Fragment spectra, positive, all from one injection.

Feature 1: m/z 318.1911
157.0860 39 C8H13O3+
141.0908 8 C8H13O2+
123.0805 9 C8H11O+
115.0753 36 C6H11O2+
113.0595 12 C6H9O2+
111.0436 7 C6H7O2+
109.0647 6 C7H9O+
101.0596 14 C5H9O2+
99.0439 100 C5H7O2+
97.0646 39 C6H9O+
Interpretation: Ion C15H28NO6+, likely [M+NH4]+ of C15H24O6; structure open. (p = 0.93). Eluted at 13.1 min.

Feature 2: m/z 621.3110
621.3104 100 C33H51O7P2+ precursor
565.2484 17 C29H43O7P2+ (C4H8 lost)
509.1857 30 C25H35O7P2+
453.1234 12 C21H27O7P2+
377.0916 10 C15H23O7P2+
335.1775 8 C19H28O3P+
279.1149 11 C15H20O3P+
271.2060 11 C19H27O+
223.0521 9 C11H12O3P+
117.0100 15
Interpretation: Ion C33H51O7P2+, likely [M+H]+ of C33H50O7P2; structure open. (p = 0.93). Eluted at 13.2 min.
Possible structures for C33H50O7P2 [M+H]+ (probability): CC(C)(C)c1ccc(OP2OCC3(CO2)COP(=O)(Oc2ccc(C(C)(C)C)cc2C(C)(C)C)OC3)c(C(C)(C)C)c1 30% | CC(C)(C)c1ccc(OP2(=O)OCC3(CO2)COP(=O)(c2ccc(C(C)(C)C)cc2C(C)(C)C)OC3)c(C(C)(C)C)c1 (in silico) 4% | other 66%

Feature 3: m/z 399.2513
381.3146 8
299.1620 20 C12H28O6P+
267.1204 6
243.0993 5 C8H20O6P+
199.0731 100 C6H16O5P+
143.0105 20 C2H8O5P+
124.9998 5 C2H6O4P+
111.0442 5
101.0960 14 C6H13O+
98.9841 9 H4O4P+
Interpretation: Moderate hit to Tri(butoxyethyl)phosphate, CCCCOCCOP(=O)(OCCOCCCC)OCCOCCCC; C18H39O7P as [M+H]+. The formula is firmer than the structure. Eluted at 13.6 min.

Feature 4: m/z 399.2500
381.3148 4
299.1622 30 C12H28O6P+
267.1201 4
243.0998 4 C8H20O6P+
199.0732 100 C6H16O5P+
143.0106 14 C2H8O5P+
125.0001 4 C2H6O4P+
111.0441 4
101.0959 9 C6H13O+
98.9841 5 H4O4P+
Interpretation: Formula C18H39O7P, ion [M+H]+. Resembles Tri(butoxyethyl)phosphate (CCCCOCCOP(=O)(OCCOCCCC)OCCOCCCC) but not peak for peak; possibly an isomer. Eluted at 13.9 min.

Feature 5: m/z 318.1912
157.0861 43 C8H13O3+
141.0914 7 C8H13O2+
137.0964 7 C9H13O+
123.0807 7 C8H11O+
115.0754 39 C6H11O2+
113.0597 12 C6H9O2+
101.0596 16 C5H9O2+
99.0439 100 C5H7O2+
97.0647 47 C6H9O+
95.0854 7 C7H11+
Interpretation: Ion C15H28NO6+, likely [M+NH4]+ of C15H24O6; structure open. (p = 0.93). Eluted at 14.0 min.

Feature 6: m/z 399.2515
381.3164 7
299.1620 20 C12H28O6P+
267.1206 7
213.0548 4
199.0732 100 C6H16O5P+
143.0105 19 C2H8O5P+
125.0000 5 C2H6O4P+
111.0442 4
101.0959 13 C6H13O+
98.9840 9 H4O4P+
Interpretation: Tentative: Tri(butoxyethyl)phosphate (C18H39O7P, [M+H]+), CCCCOCCOP(=O)(OCCOCCCC)OCCOCCCC, or a close isomer. Eluted at 14.1 min.

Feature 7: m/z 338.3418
338.3423 100 C22H44NO+ precursor
321.3154 36 C22H41O+ (NH3 lost)
303.3051 33 C22H39+ (H2O + NH3 lost)
149.1327 11 C11H17+
135.1170 12 C10H15+
128.1071 10 C7H14NO+
114.0913 10 C6H12NO+
111.1168 12 C8H15+
97.1010 17 C7H13+
95.0854 9
Interpretation: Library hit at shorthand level: FA 22:1 amide | C22H43NO | [M+H]+. Double-bond position and branching are not determined. Eluted at 14.1 min.

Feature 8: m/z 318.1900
318.1898 21 C15H28NO6+ precursor
276.8178 18
157.0860 59 C8H13O3+
141.0911 11 C8H13O2+
123.0806 9 C8H11O+
115.0754 43 C6H11O2+
113.0596 13 C6H9O2+
101.0598 14 C5H9O2+
99.0439 100 C5H7O2+
97.0647 45 C6H9O+
Interpretation: Ion C15H28NO6+, likely [M+NH4]+ of C15H24O6; structure open. (p = 0.93). Eluted at 14.4 min.

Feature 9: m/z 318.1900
318.1900 20 C15H28NO6+ precursor
276.8185 14
169.0863 8 C9H13O3+
157.0860 61 C8H13O3+
123.0801 9 C8H11O+
115.0753 40 C6H11O2+
113.0594 14 C6H9O2+
101.0595 15 C5H9O2+
99.0439 100 C5H7O2+
97.0645 42 C6H9O+
Interpretation: Ion C15H28NO6+, likely [M+NH4]+ of C15H24O6; structure open. (p = 0.93). Eluted at 14.6 min.

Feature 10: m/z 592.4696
592.4706 59 C32H67NO6P+ precursor
184.0735 20 C5H15NO4P+
124.9999 4
104.1069 100 C5H14NO+
Interpretation: [M+H]+ of LPC O-24:1, C32H66NO6P. (p = 0.94). Eluted at 14.7 min.

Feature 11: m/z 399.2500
381.3156 5
299.1622 33 C12H28O6P+
267.1209 4
243.0996 5 C8H20O6P+
199.0732 100 C6H16O5P+
143.0106 14 C2H8O5P+
125.0000 3 C2H6O4P+
123.0420 3
101.0960 10 C6H13O+
98.9841 5 H4O4P+
Interpretation: [M+H]+ of C18H39O7P. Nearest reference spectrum Tri(butoxyethyl)phosphate, CCCCOCCOP(=O)(OCCOCCCC)OCCOCCCC; the fit is partial, so an isomer is as likely. Eluted at 15.0 min.

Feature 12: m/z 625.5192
625.5184 100 C41H69O4+ precursor
339.2895 85 C21H39O3+
133.1013 27 C10H13+
131.0856 27 C10H11+
119.0856 35 C9H11+
109.1011 34 C8H13+
105.0698 27 C8H9+
95.0853 58 C7H11+
93.0697 25 C7H9+
91.0540 33 C7H7+
Interpretation: Ion C41H69O4+, likely [M+H-H2O]+ of C41H70O5; structure open. (p = 0.98). Eluted at 15.1 min.

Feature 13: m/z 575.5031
575.5034 100 C37H67O4+ precursor
263.2372 17 C18H31O+
239.2373 12 C16H31O+
137.1326 10 C10H17+
123.1169 21 C9H15+
121.1012 8 C9H13+
109.1011 29 C8H13+
97.1010 9 C7H13+
95.0853 41 C7H11+
93.0697 7 C7H9+
Interpretation: Ion formula C37H67O4+; adduct and structure open. Class: Glycerolipids. (p = 0.99). Eluted at 15.2 min.

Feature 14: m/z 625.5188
625.5187 46 C41H69O4+ precursor
339.2897 100 C21H39O3+
203.1798 22 C15H23+
135.1171 19 C10H15+
133.1013 21 C10H13+
121.1013 24 C9H13+
119.0856 30 C9H11+
109.1012 24 C8H13+
95.0854 41 C7H11+
91.0541 24 C7H7+
Interpretation: Ion C41H69O4+, likely [M+H-H2O]+ of C41H70O5; structure open. (p = 0.98). Eluted at 15.3 min.

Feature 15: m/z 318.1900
318.1897 21 C15H28NO6+ precursor
203.0910 8 C9H15O5+
157.0860 62 C8H13O3+
141.0907 9 C8H13O2+
123.0805 8 C8H11O+
115.0753 36 C6H11O2+
113.0594 11 C6H9O2+
101.0596 14 C5H9O2+
99.0439 100 C5H7O2+
97.0646 39 C6H9O+
Interpretation: Ion C15H28NO6+, likely [M+NH4]+ of C15H24O6; structure open. (p = 0.93). Eluted at 15.6 min.

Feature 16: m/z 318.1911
157.0859 38 C8H13O3+
141.0910 6 C8H13O2+
123.0804 7 C8H11O+
115.0753 29 C6H11O2+
113.0597 10 C6H9O2+
109.0649 6 C7H9O+
101.0598 10 C5H9O2+
99.0439 100 C5H7O2+
97.0646 38 C6H9O+
95.0853 7 C7H11+
Interpretation: Ion C15H28NO6+, likely [M+NH4]+ of C15H24O6; structure open. (p = 0.93). Eluted at 15.8 min.

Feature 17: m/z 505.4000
497.0529 10
488.3749 42 C30H50NO4+ (NH3 lost)
487.3893 100 C30H51N2O3+ (H2O lost)
470.3812 9
469.4096 10
461.4003 8
447.4082 10 C29H53NO2+•
445.4182 14
417.3985 13 C28H51NO+•
375.3147 9
Interpretation: Ion formula C30H53N2O4+; adduct and structure open. (p = 0.94). Eluted at 16.1 min.

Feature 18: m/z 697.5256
697.5260 3 C37H75N2NaO6P+ precursor
638.4521 46 C34H66NNaO6P+ (C3H9N lost)
514.4592 100 C32H61NNaO2+
492.4778 3
474.4671 3
146.9819 13 C2H5NaO4P+
Interpretation: [M+Na]+ of SM 32:1;O2, C37H75N2O6P. (p = 0.97). Eluted at 16.2 min.

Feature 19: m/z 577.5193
577.5192 100 C37H69O4+ precursor
265.2528 12 C18H33O+
239.2374 7 C16H31O+
135.1170 15 C10H15+
123.1169 13 C9H15+
121.1013 14 C9H13+
111.1167 9 C8H15+
109.1011 22 C8H13+
97.1010 15 C7H13+
95.0854 31 C7H11+
Interpretation: Ion formula C37H69O4+; adduct and structure open. (p = 1.00). Eluted at 16.8 min.

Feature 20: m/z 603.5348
603.5350 100 C39H71O4+ precursor
267.2683 8 C18H35O+
263.2374 16 C18H31O+
137.1327 11 C10H17+
135.1170 8 C10H15+
123.1169 21 C9H15+
121.1012 9 C9H13+
109.1012 30 C8H13+
97.1010 13 C7H13+
95.0853 42 C7H11+
Interpretation: Ion C39H71O4+, likely [M+H-H2O]+ of C39H72O5; structure open. (p = 0.92). Eluted at 17.3 min.

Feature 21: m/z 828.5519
828.5534 3 C46H80NNaO8P+ precursor
769.4794 12 C43H71NaO8P+ (C3H9N lost)
646.4919 4
645.4858 100
623.5045 15 C41H67O4+
489.2379 3
465.2384 3
337.2744 7 C21H37O3+
184.0736 4
146.9820 46 C2H5NaO4P+
Interpretation: Ion C46H80NNaO8P+, likely [M+Na]+ of C46H80NO8P; structure open. (p = 0.99). Eluted at 17.4 min.

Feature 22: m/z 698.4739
655.4319 18 C34H65NaO8P+ (C2H5N lost)
557.4542 88 C34H62NaO4+
535.4724 100 C34H63O4+
447.2486 4
429.2384 4 C20H39NaO6P+
385.1757 10 C17H31NaO6P+
209.1903 4
164.0086 88 C2H8NNaO4P+
145.9979 5 C2H6NNaO3P+
120.9662 56
Interpretation: Ion C36H70NNaO8P+, likely [M+Na]+ of C36H70NO8P; structure open. (p = 0.99). Eluted at 18.2 min.

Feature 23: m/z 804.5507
804.5529 5 C44H80NNaO8P+ precursor
746.4841 4
745.4796 17 C41H71NaO8P+ (C3H9N lost)
622.4900 21
621.4865 100
599.5049 16 C39H67O4+
489.2385 5 C25H39NaO6P+
313.2746 8 C19H37O3+
184.0737 4
146.9821 46 C2H5NaO4P+
Interpretation: Ion C44H80NNaO8P+, likely [M+Na]+ of C44H80NO8P; structure open. (p = 0.95). Eluted at 18.7 min.

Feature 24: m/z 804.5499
804.5522 4 C44H80NNaO8P+ precursor
745.4793 17 C41H71NaO8P+ (C3H9N lost)
621.4861 100
599.5045 15 C39H67O4+
489.2382 5 C25H39NaO6P+
313.2744 8 C19H37O3+
184.0737 3
146.9820 40 C2H5NaO4P+
Interpretation: Ion C44H80NNaO8P+, likely [M+Na]+ of C44H80NO8P; structure open. (p = 0.95). Eluted at 18.9 min.

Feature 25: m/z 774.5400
390.2773 11 C20H41NO4P+
385.2746 46 C25H37O3+
292.3003 7 C20H38N+
186.0780 6
185.0772 20
184.0736 100 C5H15NO4P+
125.0000 3
119.0857 3
93.0698 3
91.0541 3
Interpretation: Ion formula C45H77NO7P+; adduct and structure open. (p = 0.99). Eluted at 20.0 min.

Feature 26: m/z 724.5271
364.2615 41 C18H39NO4P+
361.2742 100 C23H37O3+
266.2846 29 C18H36N+
203.1797 23 C15H23+
133.1013 14 C10H13+
129.0548 14 C6H9O3+
121.1012 12 C9H13+
119.0856 18 C9H11+
95.0854 12 C7H11+
91.0540 12 C7H7+
Interpretation: Ion formula C41H75NO7P+; adduct and structure open. (p = 1.00). Eluted at 20.3 min.

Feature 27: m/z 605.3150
605.3167 52 C33H51O6P2+ precursor
343.0864 10
335.1777 41 C19H28O3P+
297.1256 14
279.1149 100 C15H20O3P+
271.2060 54 C19H27O+
243.1747 10 C17H23O+
223.0522 25 C11H12O3P+
215.1433 26 C15H19O+
213.1641 11 C16H21+
Interpretation: Neutral formula C33H50O6P2 ([M+H]+); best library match Bis (2,4-di-tert-butylphenyl) pentaerythritol diphosphite, SMILES CC(C)(C)c1ccc(OP2OCC3(CO2)COP(Oc2ccc(C(C)(C)C)cc2C(C)(C)C)OC3)c(C(C)(C)C)c1. Eluted at 20.4 min.

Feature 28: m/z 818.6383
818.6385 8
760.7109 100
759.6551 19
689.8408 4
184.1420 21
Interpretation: Not annotated. Eluted at 20.5 min.

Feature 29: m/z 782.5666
782.5677 7 C42H82NNaO8P+ precursor
723.4942 20 C39H73NaO8P+ (C3H9N lost)
599.5015 72
577.5197 54 C37H69O4+
467.2538 6 C23H41NaO6P+
441.2380 3
265.2529 3
239.2373 3
184.0736 21
146.9820 100 C2H5NaO4P+
Interpretation: [M+Na]+ of PC 34:1, C42H82NO8P. (p = 0.97). Eluted at 20.5 min.

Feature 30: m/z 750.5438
390.2769 37 C20H41NO4P+
387.2892 22 C25H39O3+
361.2742 100 C23H37O3+
292.3002 27 C20H38N+
203.1793 18 C15H23+
133.1012 12 C10H13+
129.0548 11 C6H9O3+
119.0853 14 C9H11+
93.0698 11 C7H9+
91.0541 9 C7H7+
Interpretation: Ion formula C43H77NO7P+; adduct and structure open. Class: Glycerophospholipids. (p = 1.00). Eluted at 20.6 min.

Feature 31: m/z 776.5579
392.2928 28 C20H43NO4P+
385.2743 100 C25H37O3+
294.3156 22 C20H40N+
184.0735 20 C5H15NO4P+
131.0856 8 C10H11+
119.0856 9 C9H11+
107.0854 6 C8H11+
105.0697 8 C8H9+
93.0697 10 C7H9+
91.0540 10 C7H7+
Interpretation: Ion formula C45H79NO7P+; adduct and structure open. Class: Glycerophospholipids. (p = 1.00). Eluted at 21.6 min.

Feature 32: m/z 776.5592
392.2928 26 C20H43NO4P+
385.2743 100 C25H37O3+
294.3156 15 C20H40N+
185.0771 7
184.0735 44 C5H15NO4P+
131.0857 6 C10H11+
119.0855 7 C9H11+
105.0697 6 C8H9+
93.0697 8 C7H9+
91.0540 7 C7H7+
Interpretation: Ion formula C45H79NO7P+; adduct and structure open. (p = 1.00). Eluted at 21.7 min.

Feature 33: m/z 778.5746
392.2928 21 C20H43NO4P+
387.2897 100 C25H39O3+
361.2739 11 C23H37O3+
294.3156 15 C20H40N+
133.1013 7 C10H13+
119.0855 8 C9H11+
105.0698 6 C8H9+
95.0853 8 C7H11+
93.0697 8 C7H9+
91.0540 7 C7H7+
Interpretation: Ion formula C45H81NO7P+; adduct and structure open. (p = 1.00). Eluted at 22.0 min.

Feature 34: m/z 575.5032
575.5043 100 C37H67O4+ precursor
263.2375 23 C18H31O+
239.2376 11 C16H31O+
137.1328 12 C10H17+
135.1171 12 C10H15+
123.1170 22 C9H15+
121.1014 15 C9H13+
109.1013 31 C8H13+
97.1011 12 C7H13+
95.0854 46 C7H11+
Interpretation: Ion formula C37H67O4+; adduct and structure open. (p = 0.99). Eluted at 22.4 min.

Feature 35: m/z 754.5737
392.2927 19 C20H43NO4P+
363.2897 100 C23H39O3+
337.2740 3
294.3155 12 C20H40N+
184.0735 2
121.1011 4
109.1011 4 C8H13+
107.0854 3
95.0852 7 C7H11+
93.0697 3
Interpretation: Ion formula C43H81NO7P+; adduct and structure open. (p = 1.00). Eluted at 22.5 min.

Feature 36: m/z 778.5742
392.2929 23 C20H43NO4P+
387.2896 100 C25H39O3+
294.3156 15 C20H40N+
184.0735 11 C5H15NO4P+
133.1013 5 C10H13+
119.0855 6 C9H11+
105.0697 5 C8H9+
95.0853 5 C7H11+
93.0697 6 C7H9+
91.0540 6 C7H7+
Interpretation: Ion formula C45H81NO7P+; adduct and structure open. Class: Glycerophospholipids. (p = 1.00). Eluted at 22.5 min.

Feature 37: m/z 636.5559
601.5189 28 C39H69O4+ (H2O + NH3 lost)
339.2895 100 C21H39O3+
337.2742 99 C21H37O3+
265.2529 7 C18H33O+
135.1168 9 C10H15+
123.1168 6 C9H15+
121.1014 6 C9H13+
109.1013 9 C8H13+
97.1003 5 C7H13+
95.0853 13 C7H11+
Interpretation: Lipid: DG 18:1_18:2 (C39H70O5, [M+NH4]+). Eluted at 22.5 min.

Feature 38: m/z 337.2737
337.2740 100 C21H37O3+ precursor
263.2371 11 C18H31O+ (C3H6O2 lost)
245.2267 4 C18H29+ (C3H8O3 lost)
133.1012 5 C10H13+
123.1168 7 C9H15+
121.1012 5 C9H13+
109.1011 11 C8H13+
107.0854 4 C8H11+
97.1010 4 C7H13+
95.0853 14 C7H11+
Interpretation: Ion formula C21H37O3+; adduct and structure open. (p = 1.00). Eluted at 22.6 min.

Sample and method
Mass spectrometer: LTQ Velos ETD
Preparation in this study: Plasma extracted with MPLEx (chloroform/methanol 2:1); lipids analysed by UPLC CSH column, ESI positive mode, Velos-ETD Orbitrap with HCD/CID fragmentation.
Run type: pooled QC
Method: LC-MS/MS lipidomics, positive mode
Data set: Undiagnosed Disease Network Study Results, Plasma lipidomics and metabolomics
